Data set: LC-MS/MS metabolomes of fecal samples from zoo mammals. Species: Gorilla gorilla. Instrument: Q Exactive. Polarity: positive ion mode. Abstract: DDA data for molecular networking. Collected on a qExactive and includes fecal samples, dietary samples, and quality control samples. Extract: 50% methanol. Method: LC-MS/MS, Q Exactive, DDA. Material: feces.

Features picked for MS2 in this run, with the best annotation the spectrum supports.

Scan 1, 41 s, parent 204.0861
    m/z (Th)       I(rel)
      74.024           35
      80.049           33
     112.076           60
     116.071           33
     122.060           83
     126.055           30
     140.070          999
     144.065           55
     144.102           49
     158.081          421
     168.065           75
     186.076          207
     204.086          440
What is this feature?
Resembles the [M+H]+ spectrum of a known compound (O=C(O)CCCC(NC(CO)C(=O)O)C(=O)O, m/z 250.0921); the precursor differs by -CH2O2. That gives C8H13NO5 ([M+H]+). The formula is firmer than the structure.
Peak assignments: 80.049 C5H6N+; 112.076 C6H10NO+ (loss of C2H4O4); 116.071 C5H10NO2+ (loss of C3H4O3); 122.060 C7H8NO+ (loss of CH6O4); 126.055 C6H8NO2+ (loss of C2H6O3); 140.070 C7H10NO2+ (loss of CH2O2 + H2O); 144.065 C6H10NO3+ (loss of C2H4O2); 158.081 C7H12NO3+ (loss of CH2O2); 168.065 C8H10NO3+ (loss of 2 H2O); 186.076 C8H12NO4+ (loss of H2O); 204.086 C8H14NO5+ precursor

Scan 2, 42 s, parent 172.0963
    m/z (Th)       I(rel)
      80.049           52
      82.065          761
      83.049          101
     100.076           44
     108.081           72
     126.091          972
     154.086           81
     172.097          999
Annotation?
Composition C8H14NO3+; not identified further. (p = 1.00).
Peak assignments: 80.049 C5H6N+ (loss of C3H8O3); 82.065 C5H8N+ (loss of C3H6O3); 83.049 C5H7O+ (loss of C3H7NO2); 100.076 C5H10NO+ (loss of C3H4O2); 108.081 C7H10N+ (loss of CH2O2 + H2O); 126.091 C7H12NO+ (loss of CH2O2); 154.086 C8H12NO2+ (loss of H2O); 172.097 C8H14NO3+ precursor

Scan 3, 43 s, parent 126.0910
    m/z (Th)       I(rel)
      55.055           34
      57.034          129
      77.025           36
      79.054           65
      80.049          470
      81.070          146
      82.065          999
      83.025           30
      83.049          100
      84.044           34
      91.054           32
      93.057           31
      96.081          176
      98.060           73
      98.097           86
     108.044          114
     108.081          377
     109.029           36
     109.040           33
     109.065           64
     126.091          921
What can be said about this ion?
Composition C7H12NO+; not identified further. (p = 0.93).
Peak assignments: 57.034 C3H5O+ (loss of C4H7N); 79.054 C6H7+ (loss of CH5NO); 80.049 C5H6N+ (loss of C2H6O); 81.070 C6H9+ (loss of CH3NO); 82.065 C5H8N+ (loss of C2H4O); 83.049 C5H7O+ (loss of C2H5N); 96.081 C6H10N+ (loss of CH2O); 98.060 C5H8NO+ (loss of C2H4); 98.097 C6H12N+ (loss of CO); 108.081 C7H10N+ (loss of H2O); 109.065 C7H9O+ (loss of NH3); 126.091 C7H12NO+ precursor

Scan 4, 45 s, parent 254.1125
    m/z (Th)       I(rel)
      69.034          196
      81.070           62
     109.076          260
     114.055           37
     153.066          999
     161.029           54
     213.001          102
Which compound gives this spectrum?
C11H16N3O4+; most likely C11H15N3O4 as [M+H]+. No structure assigned. Class: Carboxylic acids and derivatives. (p = 0.78).
Peak assignments: 69.034 C4H5O+; 81.070 C6H9+; 109.076 C6H9N2+; 153.066 C7H9N2O2+

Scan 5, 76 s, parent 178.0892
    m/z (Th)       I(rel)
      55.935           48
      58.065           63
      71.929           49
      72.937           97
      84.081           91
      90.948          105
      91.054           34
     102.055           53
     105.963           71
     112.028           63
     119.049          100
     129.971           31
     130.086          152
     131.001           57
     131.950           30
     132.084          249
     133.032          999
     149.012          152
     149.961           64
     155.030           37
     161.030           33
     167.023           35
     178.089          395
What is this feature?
C7H16NO2S+; most likely C7H15NO2S as [M+H]+. No structure assigned. Class: Carboxylic acids and derivatives. (p = 0.99).
Peak assignments: 58.065 C3H8N+; 84.081 C5H10N+ (loss of C2H6O2S); 102.055 C4H8NO2+ (loss of C3H8S); 130.086 C6H12NO2+ (loss of CH4S); 132.084 C6H14NS+ (loss of CH2O2); 133.032 C5H9O2S+ (loss of C2H7N); 178.089 C7H16NO2S+ precursor
Structure candidates for C7H15NO2S [M+H]+, most likely first: 2-(ethylamino)-4-methylsulfanylbutanoic acid, CCNC(CCSC)C(=O)O, p=0.11; something else, p=0.89

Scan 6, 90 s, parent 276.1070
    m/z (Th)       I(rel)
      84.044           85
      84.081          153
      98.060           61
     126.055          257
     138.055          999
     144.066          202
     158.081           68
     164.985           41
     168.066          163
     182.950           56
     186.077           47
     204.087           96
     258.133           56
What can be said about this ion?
Composition C11H18NO7+; not identified further. Class: Organooxygen compounds. (p = 1.00).
Peak assignments: 84.044 C4H6NO+; 84.081 C5H10N+; 98.060 C5H8NO+; 126.055 C6H8NO2+; 138.055 C7H8NO2+; 144.066 C6H10NO3+; 158.081 C7H12NO3+; 168.066 C8H10NO3+; 186.077 C8H12NO4+ (loss of C3H6O3); 204.087 C8H14NO5+ (loss of C3H4O2)

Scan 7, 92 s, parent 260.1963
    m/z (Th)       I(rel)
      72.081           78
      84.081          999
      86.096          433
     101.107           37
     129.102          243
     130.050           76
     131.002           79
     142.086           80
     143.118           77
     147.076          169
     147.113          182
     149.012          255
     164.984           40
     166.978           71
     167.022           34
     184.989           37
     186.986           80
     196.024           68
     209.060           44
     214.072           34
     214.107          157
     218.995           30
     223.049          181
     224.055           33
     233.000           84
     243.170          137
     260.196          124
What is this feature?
Tentative: Lysyl-Isoleucine (C12H25N3O3, [M+H]+), C(CCCN)C(N)C(=O)NC(C(=O)O)C(C)CC, or a close isomer. (Organic acids and derivatives > Carboxylic acids and derivatives).
Peak assignments: 72.081 C4H10N+; 84.081 C5H10N+; 86.096 C5H12N+; 101.107 C5H13N2+; 129.102 C6H13N2O+; 130.050 C5H8NO3+; 143.118 C7H15N2O+; 147.076 C5H11N2O3+; 147.113 C6H15N2O2+; 243.170 C12H23N2O3+ (loss of NH3); 260.196 C12H26N3O3+ precursor

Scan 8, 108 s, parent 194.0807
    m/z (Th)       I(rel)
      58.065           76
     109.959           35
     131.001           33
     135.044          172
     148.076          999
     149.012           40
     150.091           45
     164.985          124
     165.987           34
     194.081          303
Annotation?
Composition C10H12NO3+; not identified further. (p = 0.99).
Peak assignments: 58.065 C3H8N+; 135.044 C8H7O2+ (loss of C2H5NO); 148.076 C9H10NO+ (loss of CH2O2); 150.091 C9H12NO+ (loss of CO2); 194.081 C10H12NO3+ precursor

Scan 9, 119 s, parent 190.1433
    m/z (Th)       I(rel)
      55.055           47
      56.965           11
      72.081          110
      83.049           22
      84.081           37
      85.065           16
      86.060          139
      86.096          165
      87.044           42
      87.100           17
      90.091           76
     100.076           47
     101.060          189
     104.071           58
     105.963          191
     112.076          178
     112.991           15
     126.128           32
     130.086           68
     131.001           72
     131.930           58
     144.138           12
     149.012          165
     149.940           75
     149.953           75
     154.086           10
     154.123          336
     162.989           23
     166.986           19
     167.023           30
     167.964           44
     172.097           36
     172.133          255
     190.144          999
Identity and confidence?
C9H20NO3+; most likely C9H19NO3 as [M+H]+. No structure assigned. (p = 0.99).
Peak assignments: 55.055 C4H7+; 72.081 C4H10N+; 83.049 C5H7O+; 84.081 C5H10N+; 85.065 C5H9O+; 86.060 C4H8NO+; 86.096 C5H12N+; 87.044 C4H7O2+; 90.091 C4H12NO+; 100.076 C5H10NO+ (loss of C4H10O2); 101.060 C5H9O2+ (loss of C4H11NO); 104.071 C4H10NO2+ (loss of C5H10O); 112.076 C6H10NO+ (loss of C3H10O2); 126.128 C8H16N+ (loss of CH2O2 + H2O); 130.086 C6H12NO2+ (loss of C3H8O); 154.123 C9H16NO+ (loss of 2 H2O); 172.133 C9H18NO2+ (loss of H2O); 190.144 C9H20NO3+ precursor

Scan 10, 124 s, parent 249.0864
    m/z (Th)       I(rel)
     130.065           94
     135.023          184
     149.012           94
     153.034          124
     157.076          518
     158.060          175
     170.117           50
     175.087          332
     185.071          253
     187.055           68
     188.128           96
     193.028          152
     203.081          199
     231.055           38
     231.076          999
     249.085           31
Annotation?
Tentative composition C12H13N2O4+. (p = 0.67).
Peak assignments: 130.065 C9H8N+; 157.076 C10H9N2+ (loss of C2H4O4); 158.060 C10H8NO+ (loss of C2H5NO3); 175.087 C10H11N2O+ (loss of C2H2O3); 185.071 C11H9N2O+ (loss of CH2O2 + H2O); 203.081 C11H11N2O2+ (loss of CH2O2); 231.076 C12H11N2O3+ (loss of H2O); 249.085 C12H13N2O4+ precursor

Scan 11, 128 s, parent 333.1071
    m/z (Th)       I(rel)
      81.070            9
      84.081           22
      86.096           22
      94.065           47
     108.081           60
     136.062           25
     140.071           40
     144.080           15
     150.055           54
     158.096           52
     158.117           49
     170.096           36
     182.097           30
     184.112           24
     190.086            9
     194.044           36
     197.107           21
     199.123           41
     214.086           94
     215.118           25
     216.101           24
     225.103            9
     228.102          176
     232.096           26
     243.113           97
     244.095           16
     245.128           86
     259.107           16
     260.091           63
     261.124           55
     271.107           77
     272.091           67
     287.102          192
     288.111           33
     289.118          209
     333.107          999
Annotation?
Tentative composition C16H17N2O6+. (p = 0.53).
Peak assignments: 81.070 C6H9+; 84.081 C5H10N+; 94.065 C6H8N+; 108.081 C7H10N+; 140.071 C7H10NO2+; 144.080 C10H10N+; 150.055 C8H8NO2+; 158.096 C11H12N+; 170.096 C12H12N+; 182.097 C13H12N+; 184.112 C13H14N+; 190.086 C11H12NO2+; 194.044 C9H8NO4+; 197.107 C13H13N2+; 199.123 C13H15N2+; 214.086 C13H12NO2+; 215.118 C13H15N2O+; 216.101 C13H14NO2+; 225.103 C14H13N2O+; 228.102 C14H14NO2+; 232.096 C13H14NO3+; 243.113 C14H15N2O2+ (loss of C2H2O4); 245.128 C14H17N2O2+ (loss of C2O4); 259.107 C14H15N2O3+ (loss of C2H2O3); 260.091 C14H14NO4+ (loss of C2H3NO2); 261.124 C14H17N2O3+ (loss of C2O3); 271.107 C15H15N2O3+ (loss of CH2O3); 272.091 C15H14NO4+ (loss of CH3NO2); 287.102 C15H15N2O4+ (loss of CH2O2); 288.111 C15H16N2O4+•; 289.118 C15H17N2O4+ (loss of CO2); 333.107 C16H17N2O6+ precursor

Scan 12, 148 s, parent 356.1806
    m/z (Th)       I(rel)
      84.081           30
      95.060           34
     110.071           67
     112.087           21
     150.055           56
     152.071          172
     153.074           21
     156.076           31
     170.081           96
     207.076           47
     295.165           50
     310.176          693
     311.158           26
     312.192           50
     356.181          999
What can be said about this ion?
Composition C16H26N3O6+; not identified further. (p = 0.90).
Peak assignments: 84.081 C5H10N+; 95.060 C5H7N2+; 110.071 C5H8N3+; 150.055 C8H8NO2+; 152.071 C8H10NO2+; 156.076 C6H10N3O2+; 170.081 C8H12NO3+; 207.076 C10H11N2O3+; 295.165 C15H23N2O4+ (loss of CH3NO2); 310.176 C15H24N3O4+ (loss of CH2O2); 312.192 C15H26N3O4+ (loss of CO2); 356.181 C16H26N3O6+ precursor

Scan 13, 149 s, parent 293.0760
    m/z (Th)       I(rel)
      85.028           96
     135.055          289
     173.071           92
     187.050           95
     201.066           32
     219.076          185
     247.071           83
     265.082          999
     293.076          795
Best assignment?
Composition C13H13N2O6+; not identified further. Class: Carboxylic acids and derivatives. (p = 0.99).
Peak assignments: 85.028 C4H5O2+; 135.055 C7H7N2O+; 173.071 C10H9N2O+; 187.050 C10H7N2O2+; 219.076 C11H11N2O3+ (loss of C2H2O3); 247.071 C12H11N2O4+ (loss of CH2O2); 265.082 C12H13N2O5+ (loss of CO); 293.076 C13H13N2O6+ precursor

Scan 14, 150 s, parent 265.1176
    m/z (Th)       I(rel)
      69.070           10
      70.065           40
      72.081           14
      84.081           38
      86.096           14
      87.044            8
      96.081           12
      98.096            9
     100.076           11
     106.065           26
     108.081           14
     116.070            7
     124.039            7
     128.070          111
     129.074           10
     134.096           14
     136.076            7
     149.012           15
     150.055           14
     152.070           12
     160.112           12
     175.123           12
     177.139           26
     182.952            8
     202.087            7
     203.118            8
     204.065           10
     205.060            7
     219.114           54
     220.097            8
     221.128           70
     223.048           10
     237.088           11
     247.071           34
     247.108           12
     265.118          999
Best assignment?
C13H17N2O4+; most likely C13H16N2O4 as [M+H]+. No structure assigned. Class: Carboxylic acids and derivatives. (p = 0.92).
Peak assignments: 69.070 C5H9+; 70.065 C4H8N+; 72.081 C4H10N+; 84.081 C5H10N+; 86.096 C5H12N+; 87.044 C4H7O2+; 96.081 C6H10N+; 98.096 C6H12N+; 100.076 C5H10NO+; 106.065 C7H8N+; 108.081 C7H10N+; 116.070 C5H10NO2+; 124.039 C6H6NO2+; 128.070 C6H10NO2+; 134.096 C9H12N+; 136.076 C8H10NO+; 150.055 C8H8NO2+; 152.070 C8H10NO2+; 160.112 C11H14N+; 175.123 C11H15N2+ (loss of C2H2O4); 177.139 C11H17N2+ (loss of C2O4); 202.087 C12H12NO2+ (loss of CH5NO2); 203.118 C12H15N2O+ (loss of CH2O3); 204.065 C11H10NO3+ (loss of C2H7NO); 205.060 C10H9N2O3+ (loss of C3H8O); 220.097 C12H14NO3+ (loss of CH3NO); 221.128 C12H17N2O2+ (loss of CO2); 247.108 C13H15N2O3+ (loss of H2O); 265.118 C13H17N2O4+ precursor
Structure candidates for C13H16N2O4 [M+H]+, most likely first: O=C(O)C1=NCCC(C=CN2CCCC2C(=O)O)=C1 (in silico), p=0.18; O=C(O)C1=CC(C=CN2CCCC2)=CC(C(=O)O)N1 (in silico), p=0.06; something else, p=0.76

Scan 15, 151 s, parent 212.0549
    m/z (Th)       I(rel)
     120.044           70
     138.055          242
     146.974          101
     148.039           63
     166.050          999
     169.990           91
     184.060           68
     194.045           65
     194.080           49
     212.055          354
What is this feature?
Tentative composition C9H10NO5+. (p = 0.80).
Peak assignments: 120.044 C7H6NO+ (loss of C2H4O4); 138.055 C7H8NO2+ (loss of C2H2O3); 148.039 C8H6NO2+ (loss of CH2O2 + H2O); 166.050 C8H8NO3+ (loss of CH2O2); 184.060 C8H10NO4+ (loss of CO); 194.045 C9H8NO4+ (loss of H2O); 212.055 C9H10NO5+ precursor
Structure candidates for C9H9NO5 [M+H]+, most likely first: Betalamic acid, O=CC=C1C=C(C(=O)O)NC(C(=O)O)C1, p=0.16; O=CC(C(=O)O)=C1C=CNC(C(=O)O)C1, p=0.12; O=C(O)C(=O)C=CC1=CNC(C(=O)O)C1, p=0.12; something else, p=0.60

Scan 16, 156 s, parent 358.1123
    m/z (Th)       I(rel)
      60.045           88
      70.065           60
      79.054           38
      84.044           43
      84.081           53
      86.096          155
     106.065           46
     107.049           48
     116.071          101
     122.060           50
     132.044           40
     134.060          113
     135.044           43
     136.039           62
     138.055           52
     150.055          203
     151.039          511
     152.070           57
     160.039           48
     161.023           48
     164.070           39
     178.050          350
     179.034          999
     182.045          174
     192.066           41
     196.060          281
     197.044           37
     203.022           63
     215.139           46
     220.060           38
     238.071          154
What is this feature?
Composition C15H20NO9+; not identified further. Class: Carboxylic acids and derivatives. (p = 1.00).
Peak assignments: 60.045 C2H6NO+; 70.065 C4H8N+; 84.044 C4H6NO+; 84.081 C5H10N+; 86.096 C5H12N+; 106.065 C7H8N+; 107.049 C7H7O+; 116.071 C5H10NO2+; 122.060 C7H8NO+; 132.044 C8H6NO+; 134.060 C8H8NO+; 135.044 C8H7O2+; 136.039 C7H6NO2+; 138.055 C7H8NO2+; 150.055 C8H8NO2+; 151.039 C8H7O3+; 152.070 C8H10NO2+; 160.039 C9H6NO2+; 161.023 C9H5O3+; 178.050 C9H8NO3+; 179.034 C9H7O4+; 182.045 C8H8NO4+; 192.066 C10H10NO3+; 196.060 C9H10NO4+; 238.071 C11H12NO5+

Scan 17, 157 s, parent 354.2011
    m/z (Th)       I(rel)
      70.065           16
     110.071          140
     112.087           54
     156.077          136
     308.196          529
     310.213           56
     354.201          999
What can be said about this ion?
Level 3: related to the [M+H]+ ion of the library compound, CCCCCCCCC(=O)NC(Cc1c[nH]cn1)C(=O)O, with +C2H2O2 (+58.0055 Da). Likely C17H27N3O5, observed as [M+H]+. The scaffold is a hypothesis.
Peak assignments: 70.065 C4H8N+; 110.071 C5H8N3+; 112.087 C5H10N3+; 156.077 C6H10N3O2+; 308.196 C16H26N3O3+ (loss of CH2O2); 310.213 C16H28N3O3+ (loss of CO2); 354.201 C17H28N3O5+ precursor

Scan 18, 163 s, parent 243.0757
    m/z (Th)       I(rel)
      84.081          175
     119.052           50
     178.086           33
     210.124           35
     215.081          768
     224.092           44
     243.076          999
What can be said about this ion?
C13H11N2O3+; most likely C13H10N2O3 as [M+H]+. No structure assigned. (p = 0.93).
Peak assignments: 215.081 C12H11N2O2+ (loss of CO); 243.076 C13H11N2O3+ precursor
